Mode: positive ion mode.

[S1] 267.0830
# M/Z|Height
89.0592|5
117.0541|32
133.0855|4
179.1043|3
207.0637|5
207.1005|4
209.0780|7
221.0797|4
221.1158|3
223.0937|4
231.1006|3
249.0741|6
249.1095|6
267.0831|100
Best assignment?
C11H16NaO6+; most likely C11H16O6 as [M+Na]+. No structure assigned. Elutes at 3.0 min.
Peak assignments: 89.0592 C4H9O2+; 117.0541 C5H9O3+; 133.0855 C6H13O3+; 179.1043 C9H16NaO2+; 207.0637 C11H11O4+; 209.0780 C9H14NaO4+; 223.0937 C10H16NaO4+; 267.0831 C11H16NaO6+ precursor

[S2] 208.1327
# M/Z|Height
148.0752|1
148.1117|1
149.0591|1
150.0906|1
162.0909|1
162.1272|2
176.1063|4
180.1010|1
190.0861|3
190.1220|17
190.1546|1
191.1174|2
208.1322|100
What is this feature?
Composition C12H18NO2+; not identified further. Elutes at 0.6 min.
Peak assignments: 148.0752 C9H10NO+; 148.1117 C10H14N+; 149.0591 C9H9O2+; 150.0906 C9H12NO+; 162.0909 C10H12NO+; 162.1272 C11H16N+; 176.1063 C11H14NO+; 180.1010 C10H14NO2+; 190.1220 C12H16NO+; 208.1322 C12H18NO2+ precursor

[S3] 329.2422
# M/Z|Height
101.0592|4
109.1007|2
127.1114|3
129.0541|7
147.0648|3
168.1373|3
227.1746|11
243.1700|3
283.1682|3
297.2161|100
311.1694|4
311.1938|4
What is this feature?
Composition C17H33N2O4+; not identified further. Elutes at 8.1 min.
Peak assignments: 129.0541 C6H9O3+; 227.1746 C12H23N2O2+; 297.2161 C16H29N2O3+

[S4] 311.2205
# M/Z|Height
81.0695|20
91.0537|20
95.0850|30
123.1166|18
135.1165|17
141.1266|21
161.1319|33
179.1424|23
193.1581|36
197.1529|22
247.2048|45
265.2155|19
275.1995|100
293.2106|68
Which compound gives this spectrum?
Composition C18H31O4+; not identified further. Elutes at 9.2 min.
Peak assignments: 81.0695 C6H9+; 91.0537 C7H7+; 95.0850 C7H11+; 123.1166 C9H15+; 135.1165 C10H15+; 141.1266 C9H17O+; 161.1319 C12H17+; 179.1424 C12H19O+; 193.1581 C13H21O+; 197.1529 C12H21O2+; 247.2048 C17H27O+; 265.2155 C17H29O2+; 275.1995 C18H27O2+; 293.2106 C18H29O3+

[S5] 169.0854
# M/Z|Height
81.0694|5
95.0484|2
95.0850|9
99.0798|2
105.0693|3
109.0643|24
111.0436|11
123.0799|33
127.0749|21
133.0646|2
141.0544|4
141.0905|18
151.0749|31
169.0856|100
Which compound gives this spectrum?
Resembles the [M+H-H2O]+ spectrum of 3,4-dihydroxyphenylglycol (OCC(O)c1ccc(O)c(O)c1, m/z 153.0546); the precursor differs by +CH4. That gives C9H13O3+. The formula is firmer than the structure. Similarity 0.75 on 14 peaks. Elutes at 3.2 min.
Peak assignments: 81.0694 C6H9+; 95.0484 C6H7O+; 95.0850 C7H11+; 99.0798 C6H11O+; 109.0643 C7H9O+; 111.0436 C6H7O2+; 123.0799 C8H11O+; 127.0749 C7H11O2+; 141.0905 C8H13O2+; 151.0749 C9H11O2+; 169.0856 C9H13O3+ precursor

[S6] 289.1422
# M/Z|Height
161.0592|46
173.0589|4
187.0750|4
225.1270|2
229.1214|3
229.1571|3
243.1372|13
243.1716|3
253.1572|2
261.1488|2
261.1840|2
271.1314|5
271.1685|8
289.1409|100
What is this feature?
Composition C17H21O4+; not identified further. Elutes at 6.5 min.
Ranked candidates for C17H20O4 [M+H]+: CC1(C(=O)O)CCCC2(C)c3ccc(O)cc3C(=O)CC12 (0.49); other (0.51)
Peak assignments: 161.0592 C10H9O2+; 173.0589 C11H9O2+; 187.0750 C12H11O2+; 225.1270 C16H17O+; 229.1214 C15H17O2+; 243.1372 C16H19O2+; 271.1314 C17H19O3+; 289.1409 C17H21O4+ precursor

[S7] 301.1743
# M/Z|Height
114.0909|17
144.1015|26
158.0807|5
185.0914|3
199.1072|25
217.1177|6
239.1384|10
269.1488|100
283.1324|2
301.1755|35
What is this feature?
Composition C14H25N2O5+; not identified further. Elutes at 6.3 min.
Peak assignments: 114.0909 C6H12NO+; 144.1015 C7H14NO2+; 158.0807 C7H12NO3+; 199.1072 C9H15N2O3+; 217.1177 C9H17N2O4+; 239.1384 C12H19N2O3+; 269.1488 C13H21N2O4+; 301.1755 C14H25N2O5+ precursor

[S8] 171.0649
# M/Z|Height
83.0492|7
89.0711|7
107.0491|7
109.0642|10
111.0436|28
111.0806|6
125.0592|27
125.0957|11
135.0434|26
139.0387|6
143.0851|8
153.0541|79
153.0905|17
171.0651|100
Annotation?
C8H11O4+; most likely C8H10O4 as [M+H]+. No structure assigned. Elutes at 1.7 min.
Peak assignments: 83.0492 C5H7O+; 107.0491 C7H7O+; 109.0642 C7H9O+; 111.0436 C6H7O2+; 125.0592 C7H9O2+; 135.0434 C8H7O2+; 139.0387 C7H7O3+; 153.0541 C8H9O3+; 171.0651 C8H11O4+ precursor

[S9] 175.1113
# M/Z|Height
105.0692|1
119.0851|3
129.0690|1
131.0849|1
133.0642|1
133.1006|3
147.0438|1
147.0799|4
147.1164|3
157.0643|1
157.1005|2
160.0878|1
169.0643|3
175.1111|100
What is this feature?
Composition C12H15O+; not identified further. Elutes at 5.9 min.
Peak assignments: 105.0692 C8H9+; 119.0851 C9H11+; 129.0690 C10H9+; 131.0849 C10H11+; 133.0642 C9H9O+; 133.1006 C10H13+; 147.0799 C10H11O+; 147.1164 C11H15+; 157.1005 C12H13+; 160.0878 C11H12O+•; 175.1111 C12H15O+ precursor

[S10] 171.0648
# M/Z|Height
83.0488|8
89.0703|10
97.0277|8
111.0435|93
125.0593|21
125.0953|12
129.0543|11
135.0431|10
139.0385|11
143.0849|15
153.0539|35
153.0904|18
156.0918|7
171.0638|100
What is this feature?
C8H11O4+; most likely C8H10O4 as [M+H]+. No structure assigned. Elutes at 1.2 min.
Peak assignments: 83.0488 C5H7O+; 97.0277 C5H5O2+; 111.0435 C6H7O2+; 125.0593 C7H9O2+; 129.0543 C6H9O3+; 135.0431 C8H7O2+; 139.0385 C7H7O3+; 153.0539 C8H9O3+; 171.0638 C8H11O4+ precursor

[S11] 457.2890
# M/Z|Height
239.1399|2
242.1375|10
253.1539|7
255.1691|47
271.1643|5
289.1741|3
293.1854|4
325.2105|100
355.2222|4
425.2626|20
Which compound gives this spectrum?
C23H41N2O7+; most likely C23H40N2O7 as [M+H]+. No structure assigned. Elutes at 9.3 min.
Peak assignments: 242.1375 C12H20NO4+; 253.1539 C13H21N2O3+; 255.1691 C13H23N2O3+; 271.1643 C13H23N2O4+; 293.1854 C16H25N2O3+; 325.2105 C17H29N2O4+; 425.2626 C22H37N2O6+

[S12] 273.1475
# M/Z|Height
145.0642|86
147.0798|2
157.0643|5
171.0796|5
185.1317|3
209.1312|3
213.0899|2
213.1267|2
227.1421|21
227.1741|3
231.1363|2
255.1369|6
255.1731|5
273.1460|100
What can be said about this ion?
Composition C17H21O3+; not identified further. Likely class: Prenol lipids. Elutes at 7.8 min.
Peak assignments: 145.0642 C10H9O+; 157.0643 C11H9O+; 171.0796 C12H11O+; 227.1421 C16H19O+; 255.1369 C17H19O2+; 273.1460 C17H21O3+ precursor

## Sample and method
Source given for the study: environmental samples
Mass spectrometer: LTQ Orbitrap Elite
Sample: material: sea spray aerosol on filter
Title: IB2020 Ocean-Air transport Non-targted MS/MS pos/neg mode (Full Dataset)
